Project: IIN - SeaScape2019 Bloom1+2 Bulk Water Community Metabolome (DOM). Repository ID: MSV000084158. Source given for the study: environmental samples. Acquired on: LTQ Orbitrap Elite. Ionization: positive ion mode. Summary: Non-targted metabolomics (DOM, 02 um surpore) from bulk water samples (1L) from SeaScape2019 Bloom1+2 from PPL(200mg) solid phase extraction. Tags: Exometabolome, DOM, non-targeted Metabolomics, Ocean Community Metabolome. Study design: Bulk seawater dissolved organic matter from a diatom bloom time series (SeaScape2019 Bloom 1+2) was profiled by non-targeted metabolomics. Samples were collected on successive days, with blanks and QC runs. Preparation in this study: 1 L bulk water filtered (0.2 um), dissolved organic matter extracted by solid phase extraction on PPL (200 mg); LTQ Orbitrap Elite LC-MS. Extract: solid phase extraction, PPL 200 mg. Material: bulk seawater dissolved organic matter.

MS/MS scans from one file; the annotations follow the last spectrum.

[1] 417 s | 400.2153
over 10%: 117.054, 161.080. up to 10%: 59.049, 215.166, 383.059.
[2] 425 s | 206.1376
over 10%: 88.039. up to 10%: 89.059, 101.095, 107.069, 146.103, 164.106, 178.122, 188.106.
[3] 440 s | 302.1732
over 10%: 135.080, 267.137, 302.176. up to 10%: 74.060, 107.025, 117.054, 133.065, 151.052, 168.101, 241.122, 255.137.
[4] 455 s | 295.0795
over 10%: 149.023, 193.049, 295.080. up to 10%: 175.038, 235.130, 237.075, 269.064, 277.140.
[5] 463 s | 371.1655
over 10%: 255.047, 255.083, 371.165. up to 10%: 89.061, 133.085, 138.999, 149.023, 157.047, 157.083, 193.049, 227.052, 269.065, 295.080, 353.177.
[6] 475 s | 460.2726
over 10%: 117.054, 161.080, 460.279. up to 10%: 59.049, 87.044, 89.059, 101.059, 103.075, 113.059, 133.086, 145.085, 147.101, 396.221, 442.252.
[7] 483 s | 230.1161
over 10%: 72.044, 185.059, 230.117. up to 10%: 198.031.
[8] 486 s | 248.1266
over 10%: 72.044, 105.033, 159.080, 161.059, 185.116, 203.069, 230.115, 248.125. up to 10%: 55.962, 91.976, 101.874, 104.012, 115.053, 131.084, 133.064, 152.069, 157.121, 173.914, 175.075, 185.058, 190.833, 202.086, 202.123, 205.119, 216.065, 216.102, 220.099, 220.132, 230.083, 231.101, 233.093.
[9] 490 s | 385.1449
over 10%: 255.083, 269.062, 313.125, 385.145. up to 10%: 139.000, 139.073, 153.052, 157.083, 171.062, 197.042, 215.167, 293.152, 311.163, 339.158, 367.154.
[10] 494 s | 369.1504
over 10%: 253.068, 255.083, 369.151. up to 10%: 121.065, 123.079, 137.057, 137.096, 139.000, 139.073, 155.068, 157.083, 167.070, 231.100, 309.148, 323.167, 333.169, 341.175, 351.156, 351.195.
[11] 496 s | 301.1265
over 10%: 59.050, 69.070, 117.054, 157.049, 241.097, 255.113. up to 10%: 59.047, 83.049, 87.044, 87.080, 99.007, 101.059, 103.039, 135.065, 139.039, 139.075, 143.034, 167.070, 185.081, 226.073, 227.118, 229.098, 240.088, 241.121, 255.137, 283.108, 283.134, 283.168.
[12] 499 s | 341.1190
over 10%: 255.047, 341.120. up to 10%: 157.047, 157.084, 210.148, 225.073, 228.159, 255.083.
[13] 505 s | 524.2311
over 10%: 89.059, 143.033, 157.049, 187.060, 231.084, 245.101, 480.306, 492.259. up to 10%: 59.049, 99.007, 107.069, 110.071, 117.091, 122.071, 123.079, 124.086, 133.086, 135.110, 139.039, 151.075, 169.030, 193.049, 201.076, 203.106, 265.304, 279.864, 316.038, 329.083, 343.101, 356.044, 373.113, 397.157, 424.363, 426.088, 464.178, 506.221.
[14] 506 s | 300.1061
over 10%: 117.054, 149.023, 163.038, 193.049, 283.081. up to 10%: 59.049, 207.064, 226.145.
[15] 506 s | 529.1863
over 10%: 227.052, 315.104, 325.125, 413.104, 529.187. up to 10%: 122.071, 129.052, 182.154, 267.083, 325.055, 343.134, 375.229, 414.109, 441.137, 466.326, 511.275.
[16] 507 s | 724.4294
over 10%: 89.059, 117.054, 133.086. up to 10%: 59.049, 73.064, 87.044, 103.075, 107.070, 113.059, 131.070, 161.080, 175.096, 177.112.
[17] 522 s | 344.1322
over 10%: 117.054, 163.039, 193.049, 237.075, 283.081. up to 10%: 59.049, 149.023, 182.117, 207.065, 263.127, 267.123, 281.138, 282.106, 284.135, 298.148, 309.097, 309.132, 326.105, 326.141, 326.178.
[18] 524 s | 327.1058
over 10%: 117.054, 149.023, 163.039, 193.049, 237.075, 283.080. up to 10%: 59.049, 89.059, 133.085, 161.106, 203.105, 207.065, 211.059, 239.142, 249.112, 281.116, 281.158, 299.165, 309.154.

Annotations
1 (400.2153): Ion C16H34NO10+, likely [M+NH4]+ of C16H30O10; structure open. Class: Carboxylic acids and derivatives.
Annotated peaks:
  m/z 161.080 C7H13O4+
  m/z 117.054 C5H9O3+
Ranked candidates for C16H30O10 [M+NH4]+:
  COC(=O)COCCOCCOCCOCCOCCOCC(=O)OC: 47%
  O=C(O)CCOCCOCCOCCOCCOCCOCCC(=O)O: 4%
  none of these: 49%
2 (206.1376): The ion is C9H20NO4+. Class: Carboxylic acids and derivatives. (p = 0.99).
Annotated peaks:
  m/z 88.039 C3H6NO2+
3 (302.1732): The ion is C18H24NO3+. Class: Benzene and substituted derivatives.
Annotated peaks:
  m/z 302.176 C18H24NO3+ (precursor)
  m/z 267.137 C18H19O2+ loss of H2O + NH3
  m/z 255.137 C17H19O2+ loss of CH5NO
  m/z 168.101 C9H14NO2+
  m/z 135.080 C9H11O+
  m/z 117.054 C5H9O3+
  m/z 74.060 C3H8NO+
4 (295.0795): Formula only (level 4): ion C14H15O7+; adduct uncertain.
Annotated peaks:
  m/z 295.080 C14H15O7+ (precursor)
  m/z 269.064 C12H13O7+ loss of C2H2
  m/z 237.075 C12H13O5+ loss of C2H2O2
  m/z 193.049 C10H9O4+
  m/z 175.038 C10H7O3+
  m/z 149.023 C8H5O3+
5 (371.1655): Ion C16H28NaO8+, likely [M+Na]+ of C16H28O8; structure open. (p = 0.96).
Annotated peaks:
  m/z 371.165 C16H28NaO8+ (precursor)
  m/z 255.083 C10H16NaO6+
  m/z 255.047 C9H12NaO7+
  m/z 193.049 C10H9O4+
  m/z 157.083 C6H14NaO3+
  m/z 157.047 C5H10NaO4+
  m/z 149.023 C8H5O3+
Ranked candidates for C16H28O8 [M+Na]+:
  CCC(CO)(CO)COC(=O)C=CC(=O)OCC(CC)(CO)CO (in silico): 9%
  bis(2,6-dihydroxyhexyl) but-2-enedioate, O=C(C=CC(=O)OCC(O)CCCCO)OCC(O)CCCCO: 8%
  bis(1,3-dimethoxy-2-methylpropan-2-yl) (Z)-but-2-enedioate, COCC(C)(COC)OC(=O)C=CC(=O)OC(C)(COC)COC: 3%
  none of these: 80%
6 (460.2726): Ion C19H42NO11+, likely [M+NH4]+ of C19H38O11; structure open. Class: Carboxylic acids and derivatives. (p = 0.99).
Annotated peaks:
  m/z 460.279 C19H42NO11+ (precursor)
  m/z 161.080 C7H13O4+
  m/z 117.054 C5H9O3+
  m/z 103.075 C5H11O2+
  m/z 59.049 C3H7O+
Ranked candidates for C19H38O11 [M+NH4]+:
  COC(=O)COCCOCCOCCOCCOCCOCCOCCOCCO: 17%
  O=C(O)CCOCCOCCOCCOCCOCCOCCOCCOCCO: 6%
  none of these: 77%
7 (230.1161): Ion C14H16NO2+, likely [M+H]+ of C14H15NO2; structure open. Class: Naphthalenes.
Annotated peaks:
  m/z 230.117 C14H16NO2+ (precursor)
  m/z 185.059 C12H9O2+ loss of C2H7N
  m/z 72.044 C3H6NO+
Ranked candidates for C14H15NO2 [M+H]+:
  7-methoxy-N,N-dimethylnaphthalene-2-carboxamide, COc1ccc2ccc(C(=O)N(C)C)cc2c1: 7%
  6-methoxy-N,N-dimethylnaphthalene-2-carboxamide, COc1ccc2cc(C(=O)N(C)C)ccc2c1: 3%
  6-hydroxy-N,N,5-trimethylnaphthalene-2-carboxamide, Cc1c(O)ccc2cc(C(=O)N(C)C)ccc12: 3%
  none of these: 87%
8 (248.1266): Ion C14H18NO3+, likely [M+H]+ of C14H17NO3; structure open. (p = 0.77).
Annotated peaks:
  m/z 248.125 C14H18NO3+ (precursor)
  m/z 203.069 C12H11O3+ loss of C2H7N
  m/z 175.075 C11H11O2+ loss of C3H7NO
  m/z 161.059 C10H9O2+ loss of C4H9NO
  m/z 159.080 C11H11O+ loss of C3H7NO2
  m/z 133.064 C9H9O+
  m/z 105.033 C7H5O+
  m/z 72.044 C3H6NO+
9 (385.1449): Ion C16H26NaO9+, likely [M+Na]+ of C16H26O9; structure open.
Annotated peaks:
  m/z 385.145 C16H26NaO9+ (precursor)
  m/z 313.125 C13H22NaO7+ loss of C3H4O2
  m/z 269.062 C10H14NaO7+
  m/z 255.083 C10H16NaO6+
  m/z 197.042 C7H10NaO5+
  m/z 171.062 C6H12NaO4+
  m/z 157.083 C6H14NaO3+
  m/z 139.000 C4H4NaO4+
10 (369.1504): Ion C16H26NaO8+, likely [M+Na]+ of C16H26O8; structure open. (p = 0.99).
Annotated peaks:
  m/z 369.151 C16H26NaO8+ (precursor)
  m/z 255.083 C10H16NaO6+
  m/z 253.068 C10H14NaO6+
  m/z 157.083 C6H14NaO3+
  m/z 155.068 C6H12NaO3+
  m/z 139.000 C4H4NaO4+
11 (301.1265): The ion is C14H21O7+. (p = 0.93).
Annotated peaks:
  m/z 185.081 C9H13O4+
  m/z 167.070 C9H11O3+
  m/z 157.049 C7H9O4+
  m/z 135.065 C5H11O4+
  m/z 117.054 C5H9O3+
  m/z 103.039 C4H7O3+
  m/z 87.044 C4H7O2+
  m/z 69.070 C5H9+
  m/z 59.050 C3H7O+
12 (341.1190): Ion C14H22NaO8+, likely [M+Na]+ of C14H22O8; structure open.
Annotated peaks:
  m/z 341.120 C14H22NaO8+ (precursor)
  m/z 255.083 C10H16NaO6+ loss of C4H6O2
  m/z 255.047 C9H12NaO7+ loss of C5H10O
  m/z 225.073 C9H14NaO5+
  m/z 157.047 C5H10NaO4+
13 (524.2311): Ion C22H38NO13+, likely [M+NH4]+ of C22H34O13; structure open. Class: Carboxylic acids and derivatives. This ion alone may not settle the call. (p = 0.91).
Annotated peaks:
  m/z 506.221 C22H36NO12+ loss of H2O
  m/z 356.044 C10H14NO13+
  m/z 245.101 C11H17O6+
  m/z 203.106 C13H15O2+
  m/z 201.076 C9H13O5+
  m/z 193.049 C10H9O4+
  m/z 187.060 C8H11O5+
  m/z 157.049 C7H9O4+
  m/z 151.075 C9H11O2+
  m/z 143.033 C6H7O4+
  m/z 139.039 C7H7O3+
  m/z 133.086 C6H13O3+
  m/z 123.079 C8H11O+
  m/z 117.091 C6H13O2+
  m/z 107.069 C4H11O3+
  m/z 99.007 C4H3O3+
  m/z 89.059 C4H9O2+
  m/z 59.049 C3H7O+
14 (300.1061): Ion C13H18NO7+, likely [M+NH4]+ of C13H14O7; structure open. Class: Benzene and substituted derivatives.
Annotated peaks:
  m/z 283.081 C13H15O7+ loss of NH3
  m/z 193.049 C10H9O4+
  m/z 163.038 C9H7O3+
  m/z 149.023 C8H5O3+
  m/z 117.054 C5H9O3+
15 (529.1863): Ion C22H34NaO13+, likely [M+Na]+ of C22H34O13; structure open. Class: Carboxylic acids and derivatives. (p = 0.97).
Annotated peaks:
  m/z 529.187 C22H34NaO13+ (precursor)
  m/z 413.104 C16H22NaO11+
  m/z 325.125 C14H22NaO7+
  m/z 315.104 C12H20NaO8+
  m/z 227.052 C8H12NaO6+
16 (724.4294): Ion C31H66NO17+, likely [M+NH4]+ of C31H62O17; structure open. Class: Carboxylic acids and derivatives.
Annotated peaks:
  m/z 177.112 C8H17O4+
  m/z 161.080 C7H13O4+
  m/z 133.086 C6H13O3+
  m/z 117.054 C5H9O3+
  m/z 89.059 C4H9O2+
  m/z 87.044 C4H7O2+
  m/z 59.049 C3H7O+
Ranked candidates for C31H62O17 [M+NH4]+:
  COC(=O)COCCOCCOCCOCCOCCOCCOCCOCCOCCOCCOCCOCCOCCOCCO: 44%
  O=C(O)CCOCCOCCOCCOCCOCCOCCOCCOCCOCCOCCOCCOCCOCCOCCO: 9%
  none of these: 47%
17 (344.1322): Ion C15H22NO8+, likely [M+NH4]+ of C15H18O8; structure open.
Annotated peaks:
  m/z 283.081 C13H15O7+ loss of C2H7NO
  m/z 237.075 C12H13O5+
  m/z 207.065 C11H11O4+
  m/z 193.049 C10H9O4+
  m/z 163.039 C9H7O3+
  m/z 117.054 C5H9O3+
18 (327.1058): Ion C15H19O8+, likely [M+H]+ of C15H18O8; structure open. Class: Benzene and substituted derivatives. (p = 0.87).
Annotated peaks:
  m/z 283.080 C13H15O7+ loss of C2H4O
  m/z 237.075 C12H13O5+ loss of C3H6O3
  m/z 207.065 C11H11O4+
  m/z 193.049 C10H9O4+
  m/z 163.039 C9H7O3+
  m/z 149.023 C8H5O3+
  m/z 117.054 C5H9O3+
